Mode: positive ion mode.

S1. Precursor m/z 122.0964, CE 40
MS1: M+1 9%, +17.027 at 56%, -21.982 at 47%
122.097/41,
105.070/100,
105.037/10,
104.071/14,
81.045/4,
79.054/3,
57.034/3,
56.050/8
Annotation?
Ion formula C8H12N+; adduct and structure open. Class: Benzene and substituted derivatives. Retention 24.9 min.
Assigned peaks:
- 56.050 C3H6N+
- 105.070 C8H9+
- 122.097 precursor

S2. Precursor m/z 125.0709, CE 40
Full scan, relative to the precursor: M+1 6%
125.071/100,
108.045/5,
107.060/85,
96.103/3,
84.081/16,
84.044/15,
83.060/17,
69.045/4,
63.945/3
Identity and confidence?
Likely formula C6H8N2O ([M+H]+, ion C6H9N2O+). Retention 25.1 min.
Assigned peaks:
- 69.045 C3H5N2+
- 83.060 C4H7N2+
- 84.044 C4H6NO+
- 107.060 C6H7N2+
- 108.045 C6H6NO+
- 125.071 precursor

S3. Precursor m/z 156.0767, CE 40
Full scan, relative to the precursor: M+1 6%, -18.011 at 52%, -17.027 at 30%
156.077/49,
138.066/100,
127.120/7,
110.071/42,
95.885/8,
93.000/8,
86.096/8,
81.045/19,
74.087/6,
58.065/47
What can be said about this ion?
Likely formula C6H9N3O2 ([M+H]+, ion C6H10N3O2+). Retention 25.0 min.
Assigned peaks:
- 58.065 C3H8N+
- 81.045 C4H5N2+
- 110.071 C5H8N3+
- 138.066 C6H8N3O+
- 156.077 precursor

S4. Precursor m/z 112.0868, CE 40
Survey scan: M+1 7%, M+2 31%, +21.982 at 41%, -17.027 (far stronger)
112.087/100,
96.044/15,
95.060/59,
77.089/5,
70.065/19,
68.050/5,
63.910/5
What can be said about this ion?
Likely formula C5H9N3 ([M+H]+, ion C5H10N3+). Retention 25.1 min.
Ranked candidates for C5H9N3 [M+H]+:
- 2,5-dihydropyrrole-1-carboximidamide, N=C(N)N1CC=CC1: 0.17
- 5-imino-3,4-dihydro-2H-pyridin-6-amine, N=C1CCCN=C1N: 0.06
- not listed: 0.77
Assigned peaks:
- 68.050 C4H6N+
- 70.065 C4H8N+
- 95.060 C5H7N2+
- 112.087 precursor

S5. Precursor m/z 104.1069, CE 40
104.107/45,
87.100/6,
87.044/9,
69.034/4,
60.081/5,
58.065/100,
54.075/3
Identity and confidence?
Ion formula C5H14NO+; adduct and structure open. Class: Organonitrogen compounds. Retention 25.0 min.
Assigned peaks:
- 58.065 C3H8N+
- 60.081 C3H10N+
- 104.107 precursor

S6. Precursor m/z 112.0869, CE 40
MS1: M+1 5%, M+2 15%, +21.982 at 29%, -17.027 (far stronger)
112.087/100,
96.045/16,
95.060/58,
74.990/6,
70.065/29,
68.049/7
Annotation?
Likely formula C5H9N3 ([M+H]+, ion C5H10N3+). Retention 24.9 min.
Ranked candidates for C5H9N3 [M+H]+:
- 2,5-dihydropyrrole-1-carboximidamide, N=C(N)N1CC=CC1: 0.18
- not listed: 0.82
Assigned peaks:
- 68.049 C4H6N+
- 70.065 C4H8N+
- 95.060 C5H7N2+
- 112.087 precursor

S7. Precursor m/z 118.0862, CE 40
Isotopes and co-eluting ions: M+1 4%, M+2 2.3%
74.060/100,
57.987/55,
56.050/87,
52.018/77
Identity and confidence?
Ion formula C5H12NO2+; adduct and structure open. Retention 25.0 min.
Assigned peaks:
- 52.018 C3H2N+
- 56.050 C3H6N+
- 74.060 C3H8NO+

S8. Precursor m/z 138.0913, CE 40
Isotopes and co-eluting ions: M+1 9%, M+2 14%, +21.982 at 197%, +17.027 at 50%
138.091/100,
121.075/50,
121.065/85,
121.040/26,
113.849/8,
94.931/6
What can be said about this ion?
Ion formula C8H12NO+; adduct and structure open. Retention 24.8 min.
Assigned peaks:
- 121.065 C8H9O+
- 138.091 precursor

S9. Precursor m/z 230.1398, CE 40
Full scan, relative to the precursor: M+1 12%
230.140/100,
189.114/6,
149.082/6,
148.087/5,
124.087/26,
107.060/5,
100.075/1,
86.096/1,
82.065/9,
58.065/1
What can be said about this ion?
Ion formula C12H16N5+; adduct and structure open. Class: Diazines. Retention 25.1 min.
Assigned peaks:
- 58.065 C3H8N+
- 82.065 C5H8N+
- 86.096 C5H12N+
- 107.060 C6H7N2+
- 124.087 C6H10N3+
- 148.087 C8H10N3+
- 149.082 C7H9N4+
- 189.114 C10H13N4+
- 230.140 precursor

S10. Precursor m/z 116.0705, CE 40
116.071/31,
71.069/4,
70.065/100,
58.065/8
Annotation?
Best structure, with high confidence: Proline, O=C(O)C1CCCN1 (C5H9NO2, [M+H]+). Class: Carboxylic acids and derivatives. Retention 25.0 min.
Ranked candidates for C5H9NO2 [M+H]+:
- Proline, O=C(O)C1CCCN1: 0.90
- not listed: 0.10
Assigned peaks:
- 58.065 C3H8N+
- 70.065 C4H8N+ pyrrolinium (proline/pyrrolidine immonium)
- 116.071 precursor

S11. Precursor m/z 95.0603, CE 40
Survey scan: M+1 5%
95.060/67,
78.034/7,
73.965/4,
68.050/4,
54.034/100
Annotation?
Ion formula C5H7N2+; adduct and structure open. Retention 25.0 min.
Assigned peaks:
- 54.034 C3H4N+
- 68.050 C4H6N+
- 78.034 C5H4N+
- 95.060 precursor

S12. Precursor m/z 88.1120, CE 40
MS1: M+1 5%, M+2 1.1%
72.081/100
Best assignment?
Ion formula C5H14N+; adduct and structure open. Class: Organonitrogen compounds. Retention 24.9 min.
Ranked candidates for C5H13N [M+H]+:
- N,N-Dimethylisopropylamine, CC(C)N(C)C: 0.10
- N,N-dimethylpropan-1-amine, CCCN(C)C: 0.05
- not listed: 0.85
Assigned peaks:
- 72.081 C4H10N+

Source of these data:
Organism or sample type: Mus musculus
MS platform: Thermo Q Exactive Orbitrap
This injection: material: T cells; extract: 80% methanol; chromatography: HILIC; XBridge Amide (100 x 4.6mm,3.5um)
Repository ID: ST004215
